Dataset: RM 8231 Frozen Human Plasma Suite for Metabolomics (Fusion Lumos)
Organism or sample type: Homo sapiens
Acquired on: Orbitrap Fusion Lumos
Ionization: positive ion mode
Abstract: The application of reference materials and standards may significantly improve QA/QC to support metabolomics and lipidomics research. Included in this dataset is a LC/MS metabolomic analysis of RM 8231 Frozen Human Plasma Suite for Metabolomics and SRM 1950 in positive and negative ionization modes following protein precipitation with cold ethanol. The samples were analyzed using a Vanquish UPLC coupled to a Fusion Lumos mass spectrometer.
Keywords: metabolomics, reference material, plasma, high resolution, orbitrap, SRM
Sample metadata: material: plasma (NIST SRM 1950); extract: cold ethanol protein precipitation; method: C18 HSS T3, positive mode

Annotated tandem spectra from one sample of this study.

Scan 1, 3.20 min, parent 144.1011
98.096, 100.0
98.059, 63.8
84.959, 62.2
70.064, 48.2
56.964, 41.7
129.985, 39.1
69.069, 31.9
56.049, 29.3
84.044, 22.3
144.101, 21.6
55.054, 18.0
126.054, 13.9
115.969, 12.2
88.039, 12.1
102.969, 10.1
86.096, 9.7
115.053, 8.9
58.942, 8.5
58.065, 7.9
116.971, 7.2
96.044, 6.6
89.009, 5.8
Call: The ion is C7H14NO2+.
Fragment ions: 55.054 = C4H7+ (C3H7NO2 lost); 56.049 = C3H6N+ (C4H8O2 lost); 58.065 = C3H8N+ (C4H6O2 lost); 69.069 = C5H9+ (C2H5NO2 lost); 70.064 = C4H8N+ (C3H6O2 lost); 84.044 = C4H6NO+ (C3H8O lost); 86.096 = C5H12N+ (C2H2O2 lost); 88.039 = C3H6NO2+ (C4H8 lost); 96.044 = C5H6NO+ (C2H8O lost); 98.059 = C5H8NO+ (C2H6O lost); 98.096 = C6H12N+ (CH2O2 lost); 144.101 = C7H14NO2+ precursor

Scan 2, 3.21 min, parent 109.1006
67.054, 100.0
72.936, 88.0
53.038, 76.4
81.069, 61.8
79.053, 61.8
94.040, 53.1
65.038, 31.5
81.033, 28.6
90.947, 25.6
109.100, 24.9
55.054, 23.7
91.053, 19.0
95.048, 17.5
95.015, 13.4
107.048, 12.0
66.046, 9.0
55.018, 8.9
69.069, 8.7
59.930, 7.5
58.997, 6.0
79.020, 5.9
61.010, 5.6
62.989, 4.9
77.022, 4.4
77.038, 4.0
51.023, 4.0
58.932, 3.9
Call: The ion is C8H13+.
Fragment ions: 53.038 = C4H5+ (C4H8 lost); 55.054 = C4H7+ (C4H6 lost); 65.038 = C5H5+ (C3H8 lost); 67.054 = C5H7+ (C3H6 lost); 69.069 = C5H9+ (C3H4 lost); 79.053 = C6H7+ (C2H6 lost); 81.069 = C6H9+ (C2H4 lost); 109.100 = C8H13+ precursor

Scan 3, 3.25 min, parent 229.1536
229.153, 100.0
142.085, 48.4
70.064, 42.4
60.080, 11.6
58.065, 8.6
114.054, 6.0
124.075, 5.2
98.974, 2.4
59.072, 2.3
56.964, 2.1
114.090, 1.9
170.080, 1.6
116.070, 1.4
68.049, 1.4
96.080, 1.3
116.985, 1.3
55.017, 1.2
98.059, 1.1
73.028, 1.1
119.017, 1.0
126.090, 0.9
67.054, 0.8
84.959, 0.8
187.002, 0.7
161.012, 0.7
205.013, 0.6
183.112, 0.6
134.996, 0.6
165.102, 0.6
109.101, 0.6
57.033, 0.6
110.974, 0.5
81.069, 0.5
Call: The ion is C11H21N2O3+. Class: Carboxylic acids and derivatives.
Possible structures for C11H20N2O3 [M]+ (probability): Tmap, CC(C(=O)N1CCCC1C(=O)[O-])[N+](C)(C)C 30%; none of these 70%
Fragment ions: 58.065 = C3H8N+ (C8H13NO3 lost); 60.080 = C3H10N+ (C8H11NO3 lost); 70.064 = C4H8N+ (C7H13NO3 lost); 114.054 = C5H8NO2+ (C6H13NO lost); 124.075 = C7H10NO+ (C4H11NO2 lost); 142.085 = C7H12NO2+ (C4H9NO lost); 229.153 = C11H21N2O3+ precursor
